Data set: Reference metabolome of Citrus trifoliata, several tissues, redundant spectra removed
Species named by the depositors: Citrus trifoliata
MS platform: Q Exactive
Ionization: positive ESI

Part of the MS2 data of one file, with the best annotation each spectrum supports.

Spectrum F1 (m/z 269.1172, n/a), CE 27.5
- +++ > 30 %: 269.1173 [C17H17O3+ precursor]; 175.0390 [C10H7O3+ (C7H10 lost)]
- ++ 5–30 %: 227.0704 [C14H11O3+ (C3H6 lost)]; 213.0547 [C13H9O3+ (C4H8 lost)]; 185.0598 [C12H9O2+ (C5H8O lost)]; 147.0441 [C9H7O2+]; 119.0494 [C8H7O+]; 95.0861 [C7H11+]; 91.0548 [C7H7+]
- + ≤ 5 %: 201.0546 [C12H9O3+ (C5H8 lost)]; 199.0391; 189.0547; 93.0704 [C7H9+]
Result: Ion formula C17H17O3+; adduct and structure open. Class: Coumarins and derivatives. (p = 1.00)

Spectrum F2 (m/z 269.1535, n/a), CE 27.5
- +++ > 30 %: 269.1530 [C18H21O2+ precursor]; 187.0755 [C12H11O2+ (C6H10 lost)]; 173.0598 [C11H9O2+ (C7H12 lost)]; 149.0598 [C9H9O2+]; 93.0704 [C7H9+]; 81.0706 [C6H9+]
- ++ 5–30 %: 213.0911 [C14H13O2+ (C4H8 lost)]; 201.0914 [C13H13O2+ (C5H8 lost)]; 149.1324 [C11H17+]; 133.1012 [C10H13+]; 121.1014 [C9H13+]; 121.0651 [C8H9O+]; 109.1015 [C8H13+]; 107.0859 [C8H11+]; 105.0702 [C8H9+]; 95.0861 [C7H11+]; 91.0548 [C7H7+]; 83.0862 [C6H11+]; 79.0549 [C6H7+]; 69.0706 [C5H9+]; 67.0551 [C5H7+]; 55.0552 [C4H7+]
Result: Ion formula C18H21O2+; adduct and structure open. (p = 1.00).
Ranked candidates for C18H22O3 [M+H-H2O]+: 0.46 2-Hydroxyestrone, CC12CCC3c4cc(O)c(O)cc4CCC3C1CCC2=O | 0.13 4-hydroxyestrone, CC12CCC3c4ccc(O)c(O)c4CCC3C1CCC2=O | 0.05 CC12CCC3c4ccc(O)cc4C(=O)CC3C1CCC2O | 0.36 not listed

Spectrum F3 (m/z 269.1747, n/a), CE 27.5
- +++ > 30 %: 269.1754 [C15H25O4+ precursor]; 149.1327 [C11H17+]; 107.0860 [C8H11+]; 93.0704 [C7H9+]; 91.0548 [C7H7+]; 81.0706 [C6H9+]; 79.0549 [C6H7+]; 69.0707 [C5H9+]; 67.0551 [C5H7+]; 57.0344 [C3H5O+]
- ++ 5–30 %: 195.1384 [C12H19O2+ (C3H6O2 lost)]; 175.0391; 159.1170 [C12H15+]; 135.1169 [C10H15+]; 133.1012 [C10H13+]; 131.0858 [C10H11+]; 121.1014 [C9H13+]; 105.0702 [C8H9+]; 97.0653 [C6H9O+]; 95.0861 [C7H11+]; 83.0862 [C6H11+]; 55.0551 [C4H7+]
Result: Ion formula C15H25O4+; adduct and structure open. (p = 1.00)

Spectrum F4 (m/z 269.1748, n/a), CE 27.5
- +++ > 30 %: 269.1749 [C15H25O4+ precursor]; 149.1327 [C11H17+]; 107.0860 [C8H11+]; 95.0861 [C7H11+]; 93.0705 [C7H9+]; 81.0706 [C6H9+]; 79.0550 [C6H7+]; 69.0707 [C5H9+]; 67.0551 [C5H7+]
- ++ 5–30 %: 195.1382 [C12H19O2+ (C3H6O2 lost)]; 175.0390; 159.1171 [C12H15+]; 133.1014 [C10H13+]; 131.0857 [C10H11+]; 121.1013 [C9H13+]; 117.0703 [C9H9+]; 105.0703 [C8H9+]; 97.0653 [C6H9O+]; 91.0548 [C7H7+]; 83.0862 [C6H11+]; 57.0344 [C3H5O+]; 55.0552 [C4H7+]
Result: Ion formula C15H25O4+; adduct and structure open. (p = 1.00)

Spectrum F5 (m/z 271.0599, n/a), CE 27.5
- +++ > 30 %: 271.0601 [C15H11O5+ precursor]
- ++ 5–30 %: 153.0183 [C7H5O4+]; 119.0494 [C8H7O+]
- + ≤ 5 %: 211.0750; 201.0910; 171.0293 [C7H7O5+]; 165.0699 [C13H9+]; 163.0394 [C9H7O3+]; 151.0390 [C8H7O3+]; 147.0439 [C9H7O2+]; 145.0284 [C9H5O2+]; 135.0443 [C8H7O2+]; 133.0285 [C8H5O2+]; 121.0285 [C7H5O2+]; 109.1016; 107.0860; 95.0860; 91.0549 [C7H7+]; 81.0706; 68.9980 [C3HO2+]; 67.0551; 67.0187 [C4H3O+]
Result: Ion formula C15H11O5+; adduct and structure open. (p = 1.00)

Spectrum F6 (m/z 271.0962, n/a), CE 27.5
- +++ > 30 %: 271.0965 [C16H15O4+ precursor]; 229.0497 [C13H9O4+ (C3H6 lost)]; 201.0547 [C12H9O3+ (C4H6O lost)]
- ++ 5–30 %: 257.0684; 243.0653 [C14H11O4+ (C2H4 lost)]; 186.0312 [C11H6O3+•]; 133.0285 [C8H5O2+]
- + ≤ 5 %: 256.0736; 205.0497; 187.0393 [C11H7O3+ (C5H8O lost)]; 147.0440
Result: Ion C16H15O4+, likely [M+H]+ of C16H14O4; structure open. (p = 0.77)

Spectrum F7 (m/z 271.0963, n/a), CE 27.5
- +++ > 30 %: 271.0965 [C16H15O4+ precursor]; 253.0860 [C16H13O3+ (H2O lost)]; 229.0859 [C14H13O3+ (C2H2O lost)]; 211.0754 [C14H11O2+ (C2H4O2 lost)]; 205.0496 [C11H9O4+ (C5H6 lost)]; 201.0910 [C13H13O2+ (C3H2O2 lost)]; 187.0391 [C11H7O3+ (C5H8O lost)]; 159.0442 [C10H7O2+]; 131.0493 [C9H7O+]
- ++ 5–30 %: 225.0909 [C15H13O2+ (CH2O2 lost)]; 187.0751 [C12H11O2+ (C4H4O2 lost)]; 183.0806 [C13H11O+ (C3H4O3 lost)]; 163.0390 [C9H7O3+]; 155.0856 [C12H11+]; 153.0186 [C7H5O4+]; 151.0390 [C8H7O3+]; 147.0440 [C9H7O2+]; 135.0442 [C8H7O2+]; 133.0285 [C8H5O2+]; 91.0547 [C7H7+]; 83.0498 [C5H7O+]; 67.0550 [C5H7+]
Result: Ion formula C16H15O4+; adduct and structure open. (p = 1.00)

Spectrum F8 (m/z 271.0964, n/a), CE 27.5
- +++ > 30 %: 203.0339 [C11H7O4+ (C5H8 lost)]; 147.0441 [C9H7O2+]
- ++ 5–30 %: 175.0391 [C10H7O3+ (C6H8O lost)]; 131.0493 [C9H7O+]; 69.0707 [C5H9+]
Result: C16H14O4, seen as [M+H]+. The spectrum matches Imperatorin, CC(C)=CCOc1c2occc2cc2ccc(=O)oc12 (MSI level 2). Could also be isoimperatorin (CC(C)=CCOc1c2ccoc2cc2oc(=O)ccc12). (Phenylpropanoids and polyketides > Coumarins and derivatives)

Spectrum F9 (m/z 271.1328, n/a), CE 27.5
- +++ > 30 %: 271.1326 [C17H19O3+ precursor]; 151.0390 [C8H7O3+]; 135.0441 [C8H7O2+]; 133.0285 [C8H5O2+]; 95.0861 [C7H11+]
- ++ 5–30 %: 253.1225 [C17H17O2+ (H2O lost)]; 213.0909 [C14H13O2+ (C3H6O lost)]; 149.0598 [C9H9O2+]; 147.0804 [C10H11O+]; 147.0441 [C9H7O2+]; 145.0648 [C10H9O+]; 121.1014 [C9H13+]; 109.1016 [C8H13+]; 107.0859 [C8H11+]; 107.0495 [C7H7O+]; 105.0704 [C8H9+]; 93.0704 [C7H9+]; 91.0548 [C7H7+]; 81.0705 [C6H9+]; 79.0550 [C6H7+]; 77.0393 [C6H5+]; 67.0551 [C5H7+]
Result: Ion formula probably C17H19O3+. (p = 0.78)

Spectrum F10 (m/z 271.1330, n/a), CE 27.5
- +++ > 30 %: 271.1327 [C17H19O3+ precursor]; 151.0391 [C8H7O3+]; 135.0442 [C8H7O2+]; 133.0286 [C8H5O2+]; 95.0861 [C7H11+]
- ++ 5–30 %: 253.1228 [C17H17O2+ (H2O lost)]; 243.1385 [C16H19O2+ (CO lost)]; 213.0914 [C14H13O2+ (C3H6O lost)]; 147.0807 [C10H11O+]; 147.0441 [C9H7O2+]; 121.1016 [C9H13+]; 109.1016 [C8H13+]; 107.0857 [C8H11+]; 107.0495 [C7H7O+]; 105.0704 [C8H9+]; 95.0497 [C6H7O+]; 93.0704 [C7H9+]; 91.0549 [C7H7+]; 81.0706 [C6H9+]; 79.0549 [C6H7+]; 77.0393 [C6H5+]; 67.0551 [C5H7+]
Result: Ion formula probably C17H19O3+. (p = 0.78)

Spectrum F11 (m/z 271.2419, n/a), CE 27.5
- +++ > 30 %: 271.2420 [C20H31+ precursor]; 133.1012 [C10H13+]
- ++ 5–30 %: 215.1795 [C16H23+ (C4H8 lost)]; 201.1638 [C15H21+ (C5H10 lost)]; 187.1478 [C14H19+ (C6H12 lost)]; 159.1167 [C12H15+]; 149.1324 [C11H17+]; 147.1168 [C11H15+]; 145.1013 [C11H13+]; 135.1169 [C10H15+]; 131.0856 [C10H11+]; 121.1014 [C9H13+]; 119.0857 [C9H11+]; 109.1016 [C8H13+]; 107.0858 [C8H11+]; 105.0703 [C8H9+]; 95.0860 [C7H11+]; 93.0704 [C7H9+]; 91.0547 [C7H7+]; 81.0706 [C6H9+]; 69.0707 [C5H9+]; 67.0551 [C5H7+]
Result: Ion formula C20H31+; adduct and structure open. (p = 1.00)

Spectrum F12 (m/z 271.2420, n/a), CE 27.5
- +++ > 30 %: 271.2421 [C20H31+ precursor]; 145.1011 [C11H13+]; 133.1013 [C10H13+]; 131.0856 [C10H11+]; 107.0859 [C8H11+]; 105.0703 [C8H9+]; 93.0704 [C7H9+]; 81.0705 [C6H9+]
- ++ 5–30 %: 215.1795 [C16H23+ (C4H8 lost)]; 187.1480 [C14H19+ (C6H12 lost)]; 173.1326 [C13H17+ (C7H14 lost)]; 159.1170 [C12H15+]; 147.1170 [C11H15+]; 135.1169 [C10H15+]; 121.1013 [C9H13+]; 119.0859 [C9H11+]; 109.1016 [C8H13+]; 95.0861 [C7H11+]; 91.0549 [C7H7+]; 69.0707 [C5H9+]; 67.0551 [C5H7+]; 55.0551 [C4H7+]
Result: Ion formula C20H31+; adduct and structure open. (p = 1.00)

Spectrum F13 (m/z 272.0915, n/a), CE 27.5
- +++ > 30 %: 272.0917 [C15H14NO4+ precursor]; 257.0683 [C14H11NO4+•]
- ++ 5–30 %: 229.0735 [C13H11NO3+•]; 214.0495 [C12H8NO3+ (C3H6O lost)]
- + ≤ 5 %: 244.0952; 228.0659 [C13H10NO3+ (C2H4O lost)]; 201.0783; 200.0710 [C12H10NO2+ (C3H4O2 lost)]
Result: Ion C15H14NO4+, likely [M+H]+ of C15H13NO4; structure open. (p = 0.98).
Ranked candidates for C15H13NO4 [M+H]+: 0.10 6,8-dimethoxy-3-methyl-9H-carbazole-1,4-dione, COc1cc(OC)c2[nH]c3c(c2c1)C(=O)C(C)=CC3=O | 0.07 5,7-dimethoxy-3-methyl-9H-carbazole-1,4-dione, COc1cc(OC)c2c3c([nH]c2c1)C(=O)C=C(C)C3=O | 0.04 3,6-dimethoxy-2-methyl-9H-carbazole-1,4-dione, COC1=C(C)C(=O)c2[nH]c3ccc(OC)cc3c2C1=O | 0.03 8-hydroxy-3,7-dimethoxy-4-methylindeno[1,2-b]pyridin-5-one, COc1cc2c(cc1O)-c1ncc(OC)c(C)c1C2=O | 0.76 not listed

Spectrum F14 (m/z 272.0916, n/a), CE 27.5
- +++ > 30 %: 272.0917 [C15H14NO4+ precursor]
- ++ 5–30 %: 257.0684 [C14H11NO4+•]; 229.0734 [C13H11NO3+•]
- + ≤ 5 %: 242.0449 [C13H8NO4+ (C2H6 lost)]; 228.0651 [C13H10NO3+ (C2H4O lost)]; 214.0499 [C12H8NO3+ (C3H6O lost)]; 212.0707 [C13H10NO2+ (C2H4O2 lost)]; 200.0710 [C12H10NO2+ (C3H4O2 lost)]
Result: Ion C15H14NO4+, likely [M+H]+ of C15H13NO4; structure open. (p = 0.97).
Ranked candidates for C15H13NO4 [M+H]+: 0.10 6,8-dimethoxy-3-methyl-9H-carbazole-1,4-dione, COc1cc(OC)c2[nH]c3c(c2c1)C(=O)C(C)=CC3=O | 0.07 5,7-dimethoxy-3-methyl-9H-carbazole-1,4-dione, COc1cc(OC)c2c3c([nH]c2c1)C(=O)C=C(C)C3=O | 0.04 3,6-dimethoxy-2-methyl-9H-carbazole-1,4-dione, COC1=C(C)C(=O)c2[nH]c3ccc(OC)cc3c2C1=O | 0.03 8-hydroxy-3,7-dimethoxy-4-methylindeno[1,2-b]pyridin-5-one, COc1cc2c(cc1O)-c1ncc(OC)c(C)c1C2=O | 0.76 not listed

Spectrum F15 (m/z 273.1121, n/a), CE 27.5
- +++ > 30 %: 163.0391 [C9H7O3+]
- ++ 5–30 %: 229.1224 [C15H17O2+ (CO2 lost)]; 119.0495 [C8H7O+]; 107.0496 [C7H7O+]; 91.0549 [C7H7+]
- + ≤ 5 %: 93.0704 [C7H9+]
Result: Ion C16H17O4+, likely [M+H]+ of C16H16O4; structure open. Class: Coumarins and derivatives. (p = 0.87).
Ranked candidates for C16H16O4 [M+H]+: 0.38 Marminal, CC(=CCOc1ccc2ccc(=O)oc2c1)CCC=O | 0.62 not listed

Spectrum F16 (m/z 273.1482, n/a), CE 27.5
- +++ > 30 %: 273.1484 [C17H21O3+ precursor]
- ++ 5–30 %: 229.1222 [C15H17O2+ (C2H4O lost)]; 213.0910 [C14H13O2+ (C3H8O lost)]; 189.0910 [C12H13O2+ (C5H8O lost)]; 153.0183
- + ≤ 5 %: 255.1380 [C17H19O2+ (H2O lost)]; 227.1429 [C16H19O+ (CH2O2 lost)]; 219.1012 [C13H15O3+ (C4H6 lost)]; 217.0860 [C13H13O3+ (C4H8 lost)]; 201.0908 [C13H13O2+ (C4H8O lost)]; 187.0754 [C12H11O2+ (C5H10O lost)]; 185.0962 [C13H13O+ (C4H8O2 lost)]; 175.0755 [C11H11O2+ (C6H10O lost)]; 173.0600 [C11H9O2+]; 171.0805 [C12H11O+]; 147.0442 [C9H7O2+]; 143.0856 [C11H11+]; 135.0442 [C8H7O2+]; 128.0622 [C10H8+•]; 91.0547 [C7H7+]; 85.0654 [C5H9O+]; 55.0551 [C4H7+]
Result: Ion formula C17H21O3+; adduct and structure open. (p = 0.97)

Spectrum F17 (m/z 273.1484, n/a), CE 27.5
- +++ > 30 %: 151.0391 [C8H7O3+]
- ++ 5–30 %: 273.1486 [C17H21O3+ precursor]; 217.0862 [C13H13O3+ (C4H8 lost)]; 153.0183; 133.0286; 123.1171 [C9H15+]; 121.1014 [C9H13+]; 109.1016 [C8H13+]; 95.0861 [C7H11+]; 95.0497 [C6H7O+]; 81.0706 [C6H9+]; 79.0550 [C6H7+]; 67.0550 [C5H7+]
- + ≤ 5 %: 189.0546 [C11H9O3+ (C6H12 lost)]; 165.0550 [C9H9O3+]; 147.0441; 135.0443 [C8H7O2+]; 107.0858 [C8H11+]; 93.0705 [C7H9+]; 91.0549 [C7H7+]
Result: Level 3: related to the [M+H]+ ion of Cannabidiorcol, C=C(C)C1CCC(C)=CC1c1c(O)cc(C)cc1O, with +O -H2 (+13.9793 Da). (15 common, 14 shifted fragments) Likely C17H20O3, observed as [M+H]+. The formula is firmer than the structure.

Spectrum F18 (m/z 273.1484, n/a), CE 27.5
- +++ > 30 %: 151.0390 [C8H7O3+]
- ++ 5–30 %: 273.1487 [C17H21O3+ precursor]; 217.0859 [C13H13O3+ (C4H8 lost)]; 213.0912 [C14H13O2+ (C3H8O lost)]; 153.0183; 147.0441 [C9H7O2+]; 123.1170 [C9H15+]; 109.1016 [C8H13+]; 95.0862 [C7H11+]; 95.0497 [C6H7O+]; 81.0706 [C6H9+]; 79.0550 [C6H7+]; 67.0551 [C5H7+]
- + ≤ 5 %: 241.0860; 198.0674; 171.0291; 165.0550; 123.0443; 119.0494 [C8H7O+]; 91.0548 [C7H7+]
Result: Ion formula C17H21O3+; adduct and structure open. (p = 1.00)

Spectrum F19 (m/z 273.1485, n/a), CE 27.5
- +++ > 30 %: 151.0389 [C8H7O3+]
- ++ 5–30 %: 273.1483 [C17H21O3+ precursor]; 217.0859 [C13H13O3+ (C4H8 lost)]; 189.0546 [C11H9O3+ (C6H12 lost)]; 153.0182; 147.0442; 123.1170 [C9H15+]; 121.1014 [C9H13+]; 109.1015 [C8H13+]; 95.0860 [C7H11+]; 95.0496 [C6H7O+]; 81.0705 [C6H9+]; 79.0549 [C6H7+]; 67.0550 [C5H7+]
- + ≤ 5 %: 175.0390 [C10H7O3+ (C7H14 lost)]; 165.0546 [C9H9O3+]; 133.0284; 123.0441 [C7H7O2+]; 107.0859 [C8H11+]; 93.0704 [C7H9+]; 91.0547 [C7H7+]
Result: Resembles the [M+H]+ spectrum of Cannabidiorcol (C=C(C)C1CCC(C)=CC1c1c(O)cc(C)cc1O, m/z 259.1693); the precursor differs by +O -H2. 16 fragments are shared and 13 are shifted. Formula C17H20O3, [M+H]+. The scaffold is a hypothesis.

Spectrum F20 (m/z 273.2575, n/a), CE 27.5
- +++ > 30 %: 273.2576 [C20H33+ precursor]; 149.1327 [C11H17+]; 135.1170 [C10H15+]; 123.1170 [C9H15+]; 121.1014 [C9H13+]; 109.1015 [C8H13+]; 107.0859 [C8H11+]; 95.0861 [C7H11+]; 81.0706 [C6H9+]
- ++ 5–30 %: 217.1952 [C16H25+ (C4H8 lost)]; 203.1799 [C15H23+ (C5H10 lost)]; 189.1638 [C14H21+ (C6H12 lost)]; 177.1640 [C13H21+ (C7H12 lost)]; 163.1481 [C12H19+]; 161.1323 [C12H17+]; 147.1170 [C11H15+]; 133.1014 [C10H13+]; 119.0860 [C9H11+]; 105.0704 [C8H9+]; 93.0704 [C7H9+]; 69.0707 [C5H9+]; 67.0551 [C5H7+]
Result: Ion formula C20H33+; adduct and structure open. (p = 1.00)

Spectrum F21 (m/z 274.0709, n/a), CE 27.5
- +++ > 30 %: 274.0710 [C14H12NO5+ precursor]; 259.0475 [C13H9NO5+•]
- + ≤ 5 %: 230.0450 [C12H8NO4+ (C2H4O lost)]; 228.0655 [C13H10NO3+ (CH2O2 lost)]; 152.0424; 151.0389 [C8H7O3+]
Result: Ion C14H12NO5+, likely [M+H]+ of C14H11NO5; structure open. (p = 0.95)

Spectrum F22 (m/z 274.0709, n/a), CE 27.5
- +++ > 30 %: 274.0709 [C14H12NO5+ precursor]
- ++ 5–30 %: 259.0478 [C13H9NO5+•]; 231.0526 [C12H9NO4+•]
- + ≤ 5 %: 256.0594; 242.0444; 232.0580; 230.0450 [C12H8NO4+ (C2H4O lost)]; 228.0653 [C13H10NO3+ (CH2O2 lost)]; 214.0496 [C12H8NO3+ (C2H4O2 lost)]; 203.0576 [C11H9NO3+•]; 200.0704; 186.0549; 151.0392
Result: Ion C14H12NO5+, likely [M+H]+ of C14H11NO5; structure open. (p = 0.99)

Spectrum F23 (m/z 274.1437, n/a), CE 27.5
- +++ > 30 %: 274.1440 [C16H20NO3+ precursor]; 256.1333 [C16H18NO2+ (H2O lost)]; 202.0863 [C12H12NO2+ (C4H8O lost)]; 172.0757 [C11H10NO+]
- ++ 5–30 %: 226.0863 [C14H12NO2+ (C2H8O lost)]; 224.1070 [C15H14NO+ (CH6O2 lost)]; 144.0808 [C10H10N+]
- + ≤ 5 %: 216.1011; 176.0707; 174.0914
Result: Ion C16H20NO3+, likely [M+H]+ of C16H19NO3; structure open. (p = 0.92).
Ranked candidates: 0.14 COc1c(CC2OC2(C)C)c(=O)n(C)c2ccccc12 as [M+H]+ | 0.11 Edulinine, COc1c(CC(O)C(C)(C)O)c(=O)n(C)c2ccccc12 as [M+H-H2O]+ | 0.11 Orijanone, COc1c(CC(=O)C(C)C)c(=O)n(C)c2ccccc12 as [M+H]+ | 0.06 COc1c2c(nc3c(C)cccc13)OC(C(C)(C)O)C2 as [M+H]+ (in silico) | 0.58 not listed

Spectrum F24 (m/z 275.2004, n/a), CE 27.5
- +++ > 30 %: 275.2007 [C18H27O2+ precursor]; 133.1013 [C10H13+]; 105.0703 [C8H9+]; 91.0548 [C7H7+]
- ++ 5–30 %: 257.1896 [C18H25O+ (H2O lost)]; 161.1326 [C12H17+]; 159.1171 [C12H15+]; 147.1169 [C11H15+]; 145.1013 [C11H13+]; 131.0856 [C10H11+]; 119.0859 [C9H11+]; 117.0701 [C9H9+]; 109.1015 [C8H13+]; 107.0860 [C8H11+]; 95.0861 [C7H11+]; 93.0705 [C7H9+]; 83.0862 [C6H11+]; 81.0706 [C6H9+]; 79.0549 [C6H7+]; 69.0707 [C5H9+]; 67.0551 [C5H7+]; 55.0551 [C4H7+]
Result: Ion formula C18H27O2+; adduct and structure open. (p = 1.00)

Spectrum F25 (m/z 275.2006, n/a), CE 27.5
- +++ > 30 %: 275.2007 [C18H27O2+ precursor]; 133.1013 [C10H13+]; 119.0859 [C9H11+]; 105.0703 [C8H9+]; 91.0548 [C7H7+]
- ++ 5–30 %: 257.1902 [C18H25O+ (H2O lost)]; 159.1170 [C12H15+]; 149.0963 [C10H13O+]; 147.1169 [C11H15+]; 145.1013 [C11H13+]; 131.0858 [C10H11+]; 121.1013 [C9H13+]; 117.0703 [C9H9+]; 109.1019 [C8H13+]; 107.0859 [C8H11+]; 95.0862 [C7H11+]; 93.0705 [C7H9+]; 81.0706 [C6H9+]; 79.0550 [C6H7+]; 69.0707 [C5H9+]; 67.0551 [C5H7+]; 55.0551 [C4H7+]
Result: Ion formula C18H27O2+; adduct and structure open. Class: Fatty Acyls. (p = 1.00)
